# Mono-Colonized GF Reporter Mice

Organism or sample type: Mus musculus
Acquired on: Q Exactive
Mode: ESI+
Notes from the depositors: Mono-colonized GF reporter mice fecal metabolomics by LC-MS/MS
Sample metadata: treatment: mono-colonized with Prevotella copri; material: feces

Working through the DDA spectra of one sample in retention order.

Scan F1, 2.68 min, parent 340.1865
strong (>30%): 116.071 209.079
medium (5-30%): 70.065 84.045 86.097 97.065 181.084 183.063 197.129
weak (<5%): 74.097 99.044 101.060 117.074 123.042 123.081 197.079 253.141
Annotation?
C16H26N3O5+; most likely C16H25N3O5 as [M+H]+. No structure assigned.
Peak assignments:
- 70.065 C4H8N+
- 84.045 C4H6NO+
- 86.097 C5H12N+
- 97.065 C6H9O+
- 101.060 C5H9O2+
- 116.071 C5H10NO2+
- 183.063 C7H9N3O3+•
- 197.129 C10H17N2O2+
Structure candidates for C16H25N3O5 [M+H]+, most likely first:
- CCC(C)C(NC(=O)C1CCC(=O)N1)C(=O)N1CCCC1C(=O)O (23%)
- CC(C)CC(NC(=O)C1CCC(=O)N1)C(=O)N1CCCC1C(=O)O (10%)
- other (67%)

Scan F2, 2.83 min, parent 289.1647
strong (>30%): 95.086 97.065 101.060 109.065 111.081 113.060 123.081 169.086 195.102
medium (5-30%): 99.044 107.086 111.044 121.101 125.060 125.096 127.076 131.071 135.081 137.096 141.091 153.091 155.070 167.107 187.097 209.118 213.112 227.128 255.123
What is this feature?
The ion is C14H25O6+.
Peak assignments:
- 95.086 C7H11+
- 97.065 C6H9O+
- 99.044 C5H7O2+
- 101.060 C5H9O2+
- 107.086 C8H11+
- 109.065 C7H9O+
- 111.044 C6H7O2+
- 111.081 C7H11O+
- 113.060 C6H9O2+
- 125.060 C7H9O2+
- 125.096 C8H13O+
- 127.076 C7H11O2+
- 131.071 C6H11O3+
- 135.081 C9H11O+
- 141.091 C8H13O2+
- 153.091 C9H13O2+
- 155.070 C8H11O3+
- 167.107 C10H15O2+
- 169.086 C9H13O3+
- 187.097 C9H15O4+
- 195.102 C11H15O3+ loss of C3H10O3
- 209.118 C12H17O3+ loss of C2H8O3
- 213.112 C11H17O4+ loss of C3H8O2
- 227.128 C12H19O4+ loss of C2H6O2
- 255.123 C13H19O5+ loss of CH6O

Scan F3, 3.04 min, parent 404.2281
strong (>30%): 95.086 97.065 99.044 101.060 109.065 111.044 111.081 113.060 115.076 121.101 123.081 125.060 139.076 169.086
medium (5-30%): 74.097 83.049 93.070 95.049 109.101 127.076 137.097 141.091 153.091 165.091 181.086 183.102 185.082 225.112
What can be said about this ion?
The ion is C19H34NO8+.
Peak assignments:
- 83.049 C5H7O+
- 93.070 C7H9+
- 95.049 C6H7O+
- 95.086 C7H11+
- 97.065 C6H9O+
- 99.044 C5H7O2+
- 101.060 C5H9O2+
- 109.065 C7H9O+
- 109.101 C8H13+
- 111.044 C6H7O2+
- 111.081 C7H11O+
- 113.060 C6H9O2+
- 115.076 C6H11O2+
- 125.060 C7H9O2+
- 127.076 C7H11O2+
- 139.076 C8H11O2+
- 141.091 C8H13O2+
- 153.091 C9H13O2+
- 165.091 C10H13O2+
- 169.086 C9H13O3+
- 181.086 C10H13O3+
- 183.102 C10H15O3+
- 185.082 C9H13O4+
- 225.112 C12H17O4+

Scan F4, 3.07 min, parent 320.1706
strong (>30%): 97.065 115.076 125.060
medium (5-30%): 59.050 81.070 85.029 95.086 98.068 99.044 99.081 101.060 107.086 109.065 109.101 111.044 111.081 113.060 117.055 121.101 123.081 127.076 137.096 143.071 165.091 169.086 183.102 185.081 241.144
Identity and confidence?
C14H26NO7+; most likely C14H22O7 as [M+NH4]+. No structure assigned.
Peak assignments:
- 59.050 C3H7O+
- 81.070 C6H9+
- 85.029 C4H5O2+
- 95.086 C7H11+
- 97.065 C6H9O+
- 99.044 C5H7O2+
- 99.081 C6H11O+
- 101.060 C5H9O2+
- 107.086 C8H11+
- 109.065 C7H9O+
- 109.101 C8H13+
- 111.044 C6H7O2+
- 111.081 C7H11O+
- 113.060 C6H9O2+
- 115.076 C6H11O2+
- 117.055 C5H9O3+
- 125.060 C7H9O2+
- 127.076 C7H11O2+
- 143.071 C7H11O3+
- 165.091 C10H13O2+
- 169.086 C9H13O3+
- 183.102 C10H15O3+
- 185.081 C9H13O4+
- 241.144 C13H21O4+ loss of CH5NO3

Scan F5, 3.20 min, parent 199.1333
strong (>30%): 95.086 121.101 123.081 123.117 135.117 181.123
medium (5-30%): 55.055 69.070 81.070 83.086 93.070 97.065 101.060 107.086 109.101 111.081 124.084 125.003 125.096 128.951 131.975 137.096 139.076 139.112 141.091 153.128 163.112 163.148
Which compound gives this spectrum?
The ion is C11H19O3+.
Peak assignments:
- 55.055 C4H7+
- 69.070 C5H9+
- 81.070 C6H9+
- 83.086 C6H11+
- 93.070 C7H9+
- 95.086 C7H11+
- 97.065 C6H9O+
- 101.060 C5H9O2+ loss of C6H10O
- 107.086 C8H11+ loss of C3H8O3
- 109.101 C8H13+ loss of C3H6O3
- 111.081 C7H11O+ loss of C4H8O2
- 123.117 C9H15+ loss of C2H4O3
- 125.096 C8H13O+ loss of C3H6O2
- 135.117 C10H15+ loss of CH2O2 + H2O
- 139.076 C8H11O2+ loss of C3H8O
- 139.112 C9H15O+ loss of C2H4O2
- 141.091 C8H13O2+ loss of C3H6O
- 153.128 C10H17O+ loss of CH2O2
- 163.112 C11H15O+ loss of 2 H2O
- 181.123 C11H17O2+ loss of H2O

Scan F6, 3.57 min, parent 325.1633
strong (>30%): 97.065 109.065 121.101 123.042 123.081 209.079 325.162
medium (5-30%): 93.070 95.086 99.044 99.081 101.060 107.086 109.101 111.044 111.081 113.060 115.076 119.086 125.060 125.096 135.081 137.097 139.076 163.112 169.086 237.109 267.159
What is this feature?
The ion is C17H25O6+. Possibly formed in the source.
Peak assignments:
- 93.070 C7H9+
- 95.086 C7H11+
- 97.065 C6H9O+
- 99.044 C5H7O2+
- 99.081 C6H11O+
- 101.060 C5H9O2+
- 107.086 C8H11+
- 109.065 C7H9O+
- 109.101 C8H13+
- 111.044 C6H7O2+
- 111.081 C7H11O+
- 113.060 C6H9O2+
- 115.076 C6H11O2+
- 119.086 C9H11+
- 125.060 C7H9O2+
- 125.096 C8H13O+
- 135.081 C9H11O+
- 139.076 C8H11O2+
- 163.112 C11H15O+
- 169.086 C9H13O3+
- 267.159 C15H23O4+ loss of C2H2O2
- 325.162 C17H25O6+ precursor

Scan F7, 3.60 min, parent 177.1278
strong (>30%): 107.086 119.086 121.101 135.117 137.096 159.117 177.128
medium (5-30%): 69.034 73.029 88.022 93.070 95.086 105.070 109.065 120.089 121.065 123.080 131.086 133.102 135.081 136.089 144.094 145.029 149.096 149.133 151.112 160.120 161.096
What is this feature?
The ion is C12H17O+.
Peak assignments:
- 69.034 C4H5O+
- 93.070 C7H9+ loss of C5H8O
- 95.086 C7H11+ loss of C5H6O
- 105.070 C8H9+ loss of C4H8O
- 107.086 C8H11+ loss of C4H6O
- 109.065 C7H9O+ loss of C5H8
- 119.086 C9H11+ loss of C3H6O
- 121.065 C8H9O+ loss of C4H8
- 131.086 C10H11+ loss of C2H6O
- 133.102 C10H13+ loss of C2H4O
- 135.081 C9H11O+ loss of C3H6
- 135.117 C10H15+ loss of C2H2O
- 136.089 C9H12O+•
- 144.094 C11H12+•
- 149.096 C10H13O+ loss of C2H4
- 149.133 C11H17+ loss of CO
- 151.112 C10H15O+ loss of C2H2
- 159.117 C12H15+ loss of H2O
- 161.096 C11H13O+ loss of CH4
- 177.128 C12H17O+ precursor

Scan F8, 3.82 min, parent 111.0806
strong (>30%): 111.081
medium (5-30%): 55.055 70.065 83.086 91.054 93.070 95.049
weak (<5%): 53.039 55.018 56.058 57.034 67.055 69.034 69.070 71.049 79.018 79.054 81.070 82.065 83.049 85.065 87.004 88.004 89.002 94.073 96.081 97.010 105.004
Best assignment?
Level 4: C7H11O+.
Peak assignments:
- 53.039 C4H5+ loss of C3H6O
- 55.018 C3H3O+ loss of C4H8
- 55.055 C4H7+ loss of C3H4O
- 57.034 C3H5O+ loss of C4H6
- 67.055 C5H7+ loss of C2H4O
- 69.034 C4H5O+ loss of C3H6
- 69.070 C5H9+ loss of C2H2O
- 71.049 C4H7O+ loss of C3H4
- 79.054 C6H7+ loss of CH4O
- 81.070 C6H9+ loss of CH2O
- 83.049 C5H7O+ loss of C2H4
- 83.086 C6H11+ loss of CO
- 85.065 C5H9O+ loss of C2H2
- 93.070 C7H9+ loss of H2O
- 95.049 C6H7O+ loss of CH4
- 111.081 C7H11O+ precursor
